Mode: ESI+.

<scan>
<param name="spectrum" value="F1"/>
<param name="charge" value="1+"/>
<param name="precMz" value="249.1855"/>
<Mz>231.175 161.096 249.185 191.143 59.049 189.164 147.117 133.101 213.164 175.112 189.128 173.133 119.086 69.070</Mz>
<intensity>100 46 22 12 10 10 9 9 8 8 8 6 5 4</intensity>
<label>"C16H23O+ (loss of H2O)" "C11H13O+ (loss of C5H12O)" "C16H25O2+ precursor" "C13H19O+ (loss of C3H6O)" "C3H7O+ (loss of C13H18O)" "C14H21+ (loss of C2H4O2)" "C11H15+ (loss of C5H10O2)" "C10H13+ (loss of C6H12O2)" "C16H21+ (loss of 2 H2O)" "C12H15O+ (loss of C4H10O)" "C13H17O+ (loss of C3H8O)" "C13H17+ (loss of C3H8O2)" "C9H11+ (loss of C7H14O2)" "C5H9+ (loss of C11H16O2)"</label>
</scan>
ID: Ion C16H25O2+, likely [M+H]+ of C16H24O2; structure open. (p = 0.96). Retention 908 s.
Structure candidates for C16H24O2 [M+H]+, most likely first: CC1=C2CC3CC(CO)C(C)C2(CC1=O)C3(C)C (13%); CCCC1CCC2=C(CCC3(C)C2=CCC3O)O1 (8%); CC1(C)CCCC2(C)C1=CC(=O)C1(C)OCCC21 (4%); none of these (75%)

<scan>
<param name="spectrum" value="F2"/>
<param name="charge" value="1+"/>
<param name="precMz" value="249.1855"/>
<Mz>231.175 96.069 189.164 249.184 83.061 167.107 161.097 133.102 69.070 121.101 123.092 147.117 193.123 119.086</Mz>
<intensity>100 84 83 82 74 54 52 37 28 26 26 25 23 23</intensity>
<label>"C16H23O+ (loss of H2O)" "" "C14H21+ (loss of C2H4O2)" "C16H25O2+ precursor" "" "C10H15O2+ (loss of C6H10)" "C11H13O+ (loss of C5H12O)" "C10H13+ (loss of C6H12O2)" "C5H9+ (loss of C11H16O2)" "C9H13+ (loss of C7H12O2)" "" "C11H15+ (loss of C5H10O2)" "C12H17O2+ (loss of C4H8)" "C9H11+ (loss of C7H14O2)"</label>
</scan>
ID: Composition C16H25O2+; not identified further. (p = 1.00). Retention 919 s.

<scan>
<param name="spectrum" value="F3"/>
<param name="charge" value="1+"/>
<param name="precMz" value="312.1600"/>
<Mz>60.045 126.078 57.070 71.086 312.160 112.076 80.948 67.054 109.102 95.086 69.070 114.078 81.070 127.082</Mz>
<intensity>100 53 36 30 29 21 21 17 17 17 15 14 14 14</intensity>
<label>"C2H6NO+" "" "C4H9+" "C5H11+" "C19H22NO3+ precursor" "C6H10NO+" "" "C5H7+" "C8H13+" "C7H11+" "C5H9+" "" "C6H9+" ""</label>
</scan>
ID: Composition C19H22NO3+; not identified further. (p = 0.96). Retention 951 s.

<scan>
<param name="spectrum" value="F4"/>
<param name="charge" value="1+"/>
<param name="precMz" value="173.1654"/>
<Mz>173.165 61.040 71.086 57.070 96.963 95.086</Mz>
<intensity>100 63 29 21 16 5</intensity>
<label>"C9H21N2O+ precursor" "" "C5H11+ (loss of C4H10N2O)" "C4H9+ (loss of C5H12N2O)" "" "C7H11+ (loss of C2H10N2O)"</label>
</scan>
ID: Ion C9H21N2O+, likely [M+H]+ of C9H20N2O; structure open. (p = 0.93). Retention 900 s.

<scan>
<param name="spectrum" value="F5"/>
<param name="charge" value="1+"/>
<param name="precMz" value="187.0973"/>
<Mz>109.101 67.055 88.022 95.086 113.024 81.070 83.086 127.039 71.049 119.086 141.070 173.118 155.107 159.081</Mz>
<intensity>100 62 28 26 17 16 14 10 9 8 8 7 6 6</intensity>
<label>"C8H13+ (loss of CH2O4)" "C5H7+ (loss of C4H8O4)" "" "C7H11+ (loss of C2H4O4)" "" "C6H9+ (loss of C3H6O4)" "C6H11+ (loss of C3H4O4)" "C6H7O3+ (loss of C3H8O)" "C4H7O+ (loss of C5H8O3)" "" "" "" "" ""</label>
</scan>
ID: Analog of FA 9:2; mass difference +31.9898, +O2. That gives C9H14O4 ([M+H]+). The link is tentative. Retention 1032 s.

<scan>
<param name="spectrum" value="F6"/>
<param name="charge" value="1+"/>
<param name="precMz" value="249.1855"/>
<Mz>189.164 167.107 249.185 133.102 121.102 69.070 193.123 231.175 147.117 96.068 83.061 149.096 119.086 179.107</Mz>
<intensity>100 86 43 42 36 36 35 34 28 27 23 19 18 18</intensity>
<label>"C14H21+ (loss of C2H4O2)" "C10H15O2+ (loss of C6H10)" "C16H25O2+ precursor" "C10H13+ (loss of C6H12O2)" "C9H13+ (loss of C7H12O2)" "C5H9+ (loss of C11H16O2)" "C12H17O2+ (loss of C4H8)" "C16H23O+ (loss of H2O)" "C11H15+ (loss of C5H10O2)" "" "" "C10H13O+ (loss of C6H12O)" "C9H11+ (loss of C7H14O2)" "C11H15O2+ (loss of C5H10)"</label>
</scan>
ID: Ion C16H25O2+, likely [M+H]+ of C16H24O2; structure open. (p = 0.87). Retention 922 s.

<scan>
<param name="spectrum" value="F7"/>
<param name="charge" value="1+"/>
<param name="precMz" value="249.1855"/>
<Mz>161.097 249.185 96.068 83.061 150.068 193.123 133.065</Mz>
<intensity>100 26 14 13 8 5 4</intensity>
<label>"C11H13O+ (loss of C5H12O)" "C16H25O2+ precursor" "" "" "" "C12H17O2+ (loss of C4H8)" "C9H9O+ (loss of C7H16O)"</label>
</scan>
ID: Ion C16H25O2+, likely [M+H]+ of C16H24O2; structure open. (p = 0.96). Retention 1023 s.

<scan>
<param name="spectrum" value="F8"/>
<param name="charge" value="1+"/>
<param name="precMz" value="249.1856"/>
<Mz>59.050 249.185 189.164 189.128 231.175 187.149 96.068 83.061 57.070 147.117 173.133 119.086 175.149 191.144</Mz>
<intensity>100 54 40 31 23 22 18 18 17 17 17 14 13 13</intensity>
<label>"C3H7O+ (loss of C13H18O)" "C16H25O2+ precursor" "C14H21+ (loss of C2H4O2)" "C13H17O+ (loss of C3H8O)" "C16H23O+ (loss of H2O)" "C14H19+ (loss of C2H6O2)" "" "" "C4H9+ (loss of C12H16O2)" "C11H15+ (loss of C5H10O2)" "C13H17+ (loss of C3H8O2)" "C9H11+ (loss of C7H14O2)" "C13H19+ (loss of C3H6O2)" "C13H19O+ (loss of C3H6O)"</label>
</scan>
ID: Composition C16H25O2+; not identified further. (p = 1.00). Retention 936 s.

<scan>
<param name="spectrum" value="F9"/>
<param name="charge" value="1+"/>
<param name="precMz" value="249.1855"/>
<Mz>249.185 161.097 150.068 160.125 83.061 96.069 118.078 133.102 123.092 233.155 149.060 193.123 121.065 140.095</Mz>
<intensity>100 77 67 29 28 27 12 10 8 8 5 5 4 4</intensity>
<label>"C16H25O2+ precursor" "C11H13O+ (loss of C5H12O)" "C9H10O2+•" "C12H16+•" "" "" "C9H10+•" "C10H13+ (loss of C6H12O2)" "" "C15H21O2+ (loss of CH4)" "C9H9O2+ (loss of C7H16)" "C12H17O2+ (loss of C4H8)" "C8H9O+ (loss of C8H16O)" ""</label>
</scan>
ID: Composition C16H25O2+; not identified further. (p = 1.00). Retention 1029 s.

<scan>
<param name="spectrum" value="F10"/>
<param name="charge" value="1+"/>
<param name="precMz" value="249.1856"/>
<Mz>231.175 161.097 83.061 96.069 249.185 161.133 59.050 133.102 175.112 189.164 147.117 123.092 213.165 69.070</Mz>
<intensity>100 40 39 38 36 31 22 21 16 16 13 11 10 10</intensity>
<label>"C16H23O+ (loss of H2O)" "C11H13O+ (loss of C5H12O)" "" "" "C16H25O2+ precursor" "C12H17+ (loss of C4H8O2)" "C3H7O+ (loss of C13H18O)" "C10H13+ (loss of C6H12O2)" "C12H15O+ (loss of C4H10O)" "C14H21+ (loss of C2H4O2)" "C11H15+ (loss of C5H10O2)" "" "C16H21+ (loss of 2 H2O)" "C5H9+ (loss of C11H16O2)"</label>
</scan>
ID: Composition C16H25O2+; not identified further. (p = 1.00). Retention 929 s.

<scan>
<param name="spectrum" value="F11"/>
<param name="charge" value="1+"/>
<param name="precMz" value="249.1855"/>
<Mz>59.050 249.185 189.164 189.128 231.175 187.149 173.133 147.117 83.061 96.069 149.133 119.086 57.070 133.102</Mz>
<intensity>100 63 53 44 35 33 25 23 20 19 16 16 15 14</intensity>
<label>"C3H7O+ (loss of C13H18O)" "C16H25O2+ precursor" "C14H21+ (loss of C2H4O2)" "C13H17O+ (loss of C3H8O)" "C16H23O+ (loss of H2O)" "C14H19+ (loss of C2H6O2)" "C13H17+ (loss of C3H8O2)" "C11H15+ (loss of C5H10O2)" "" "" "C11H17+ (loss of C5H8O2)" "C9H11+ (loss of C7H14O2)" "C4H9+ (loss of C12H16O2)" "C10H13+ (loss of C6H12O2)"</label>
</scan>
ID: Composition C16H25O2+; not identified further. (p = 1.00). Retention 933 s.

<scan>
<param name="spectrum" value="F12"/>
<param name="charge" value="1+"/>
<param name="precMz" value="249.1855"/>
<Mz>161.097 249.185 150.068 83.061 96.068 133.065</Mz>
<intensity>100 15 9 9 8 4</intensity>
<label>"C11H13O+ (loss of C5H12O)" "C16H25O2+ precursor" "" "" "" "C9H9O+ (loss of C7H16O)"</label>
</scan>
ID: Ion C16H25O2+, likely [M+H]+ of C16H24O2; structure open. (p = 0.94). Retention 1026 s.

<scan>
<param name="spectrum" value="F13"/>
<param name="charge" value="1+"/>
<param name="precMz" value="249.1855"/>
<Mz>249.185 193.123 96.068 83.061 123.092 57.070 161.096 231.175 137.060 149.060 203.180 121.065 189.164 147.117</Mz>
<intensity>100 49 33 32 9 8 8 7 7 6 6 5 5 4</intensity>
<label>"C16H25O2+ precursor" "C12H17O2+ (loss of C4H8)" "" "" "" "C4H9+ (loss of C12H16O2)" "C11H13O+ (loss of C5H12O)" "C16H23O+ (loss of H2O)" "C8H9O2+ (loss of C8H16)" "C9H9O2+ (loss of C7H16)" "C15H23+ (loss of CH2O2)" "C8H9O+ (loss of C8H16O)" "C14H21+ (loss of C2H4O2)" "C11H15+ (loss of C5H10O2)"</label>
</scan>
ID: Ion C16H25O2+, likely [M+H]+ of C16H24O2; structure open. (p = 0.96). Retention 1016 s.

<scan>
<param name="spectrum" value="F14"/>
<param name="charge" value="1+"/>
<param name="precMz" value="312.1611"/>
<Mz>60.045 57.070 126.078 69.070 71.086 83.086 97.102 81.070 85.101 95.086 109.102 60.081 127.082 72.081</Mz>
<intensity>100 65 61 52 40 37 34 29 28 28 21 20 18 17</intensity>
<label>"C2H6NO+" "C4H9+" "" "C5H9+" "C5H11+" "C6H11+" "C7H13+" "C6H9+" "C6H13+" "C7H11+" "C8H13+" "C3H10N+" "" "C4H10N+"</label>
</scan>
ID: Composition C19H22NO3+; not identified further. (p = 0.96). Retention 970 s.

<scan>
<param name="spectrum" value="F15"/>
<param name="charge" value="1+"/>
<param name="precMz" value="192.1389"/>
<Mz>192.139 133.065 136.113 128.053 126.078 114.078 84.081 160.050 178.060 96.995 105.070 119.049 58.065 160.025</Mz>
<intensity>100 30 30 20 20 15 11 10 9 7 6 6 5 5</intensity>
<label>"C12H18NO+ precursor" "C9H9O+ (loss of C3H9N)" "C9H14N+ (loss of C3H4O)" "" "" "" "C5H10N+ (loss of C7H8O)" "" "" "" "C8H9+ (loss of C4H9NO)" "C8H7O+ (loss of C4H11N)" "C3H8N+ (loss of C9H10O)" ""</label>
</scan>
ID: Composition C12H18NO+; not identified further. (p = 0.97). Retention 910 s.

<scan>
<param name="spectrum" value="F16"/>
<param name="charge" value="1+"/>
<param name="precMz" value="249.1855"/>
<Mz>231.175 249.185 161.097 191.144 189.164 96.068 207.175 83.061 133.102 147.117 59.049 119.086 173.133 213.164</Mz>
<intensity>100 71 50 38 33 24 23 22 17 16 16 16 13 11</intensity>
<label>"C16H23O+ (loss of H2O)" "C16H25O2+ precursor" "C11H13O+ (loss of C5H12O)" "C13H19O+ (loss of C3H6O)" "C14H21+ (loss of C2H4O2)" "" "C14H23O+ (loss of C2H2O)" "" "C10H13+ (loss of C6H12O2)" "C11H15+ (loss of C5H10O2)" "C3H7O+ (loss of C13H18O)" "C9H11+ (loss of C7H14O2)" "C13H17+ (loss of C3H8O2)" "C16H21+ (loss of 2 H2O)"</label>
</scan>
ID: Ion C16H25O2+, likely [M+H]+ of C16H24O2; structure open. (p = 0.77). Retention 915 s.

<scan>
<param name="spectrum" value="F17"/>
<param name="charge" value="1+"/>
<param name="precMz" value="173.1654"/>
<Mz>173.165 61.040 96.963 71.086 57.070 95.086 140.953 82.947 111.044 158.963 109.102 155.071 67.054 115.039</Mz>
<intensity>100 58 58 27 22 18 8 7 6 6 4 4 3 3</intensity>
<label>"C9H21N2O+ precursor" "" "" "C5H11+ (loss of C4H10N2O)" "C4H9+ (loss of C5H12N2O)" "C7H11+ (loss of C2H10N2O)" "" "" "" "" "C8H13+ (loss of CH8N2O)" "" "C5H7+ (loss of C4H14N2O)" ""</label>
</scan>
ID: Ion C9H21N2O+, likely [M+H]+ of C9H20N2O; structure open. (p = 0.95). Retention 904 s.

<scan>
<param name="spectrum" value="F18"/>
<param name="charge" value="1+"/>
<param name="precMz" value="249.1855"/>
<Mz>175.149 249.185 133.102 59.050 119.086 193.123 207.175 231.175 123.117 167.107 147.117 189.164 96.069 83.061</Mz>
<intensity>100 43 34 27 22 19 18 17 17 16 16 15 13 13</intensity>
<label>"C13H19+ (loss of C3H6O2)" "C16H25O2+ precursor" "C10H13+ (loss of C6H12O2)" "C3H7O+ (loss of C13H18O)" "C9H11+ (loss of C7H14O2)" "C12H17O2+ (loss of C4H8)" "C14H23O+ (loss of C2H2O)" "C16H23O+ (loss of H2O)" "C9H15+ (loss of C7H10O2)" "C10H15O2+ (loss of C6H10)" "C11H15+ (loss of C5H10O2)" "C14H21+ (loss of C2H4O2)" "" ""</label>
</scan>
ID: Composition C16H25O2+; not identified further. (p = 1.00). Retention 939 s.

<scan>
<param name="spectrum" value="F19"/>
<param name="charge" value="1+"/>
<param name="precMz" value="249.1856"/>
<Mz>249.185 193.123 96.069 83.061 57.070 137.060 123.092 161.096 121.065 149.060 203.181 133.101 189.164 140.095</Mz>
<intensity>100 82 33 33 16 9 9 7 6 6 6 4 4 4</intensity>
<label>"C16H25O2+ precursor" "C12H17O2+ (loss of C4H8)" "" "" "C4H9+ (loss of C12H16O2)" "C8H9O2+ (loss of C8H16)" "" "C11H13O+ (loss of C5H12O)" "C8H9O+ (loss of C8H16O)" "C9H9O2+ (loss of C7H16)" "C15H23+ (loss of CH2O2)" "C10H13+ (loss of C6H12O2)" "C14H21+ (loss of C2H4O2)" ""</label>
</scan>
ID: Ion C16H25O2+, likely [M+H]+ of C16H24O2; structure open. (p = 0.96). Retention 1013 s.

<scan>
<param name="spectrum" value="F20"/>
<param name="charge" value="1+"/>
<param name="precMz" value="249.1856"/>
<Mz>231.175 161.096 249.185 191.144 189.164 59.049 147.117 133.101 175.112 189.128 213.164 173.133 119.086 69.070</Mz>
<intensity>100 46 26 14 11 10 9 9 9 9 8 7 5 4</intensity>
<label>"C16H23O+ (loss of H2O)" "C11H13O+ (loss of C5H12O)" "C16H25O2+ precursor" "C13H19O+ (loss of C3H6O)" "C14H21+ (loss of C2H4O2)" "C3H7O+ (loss of C13H18O)" "C11H15+ (loss of C5H10O2)" "C10H13+ (loss of C6H12O2)" "C12H15O+ (loss of C4H10O)" "C13H17O+ (loss of C3H8O)" "C16H21+ (loss of 2 H2O)" "C13H17+ (loss of C3H8O2)" "C9H11+ (loss of C7H14O2)" "C5H9+ (loss of C11H16O2)"</label>
</scan>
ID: Ion C16H25O2+, likely [M+H]+ of C16H24O2; structure open. (p = 0.96). Retention 911 s.
Structure candidates for C16H24O2 [M+H]+, most likely first: CC1=C2CC3CC(CO)C(C)C2(CC1=O)C3(C)C (13%); CCCC1CCC2=C(CCC3(C)C2=CCC3O)O1 (8%); CC1(C)CCCC2(C)C1=CC(=O)C1(C)OCCC21 (4%); none of these (75%)

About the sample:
Acquired on: Q Exactive
Study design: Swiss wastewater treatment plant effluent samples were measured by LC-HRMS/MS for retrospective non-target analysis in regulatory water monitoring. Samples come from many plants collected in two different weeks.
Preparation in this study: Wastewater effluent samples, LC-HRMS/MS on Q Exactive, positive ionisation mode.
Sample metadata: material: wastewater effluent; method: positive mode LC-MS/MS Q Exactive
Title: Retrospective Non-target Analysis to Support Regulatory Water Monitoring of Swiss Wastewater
Tags: wastewater, wastewater effluent
MassIVE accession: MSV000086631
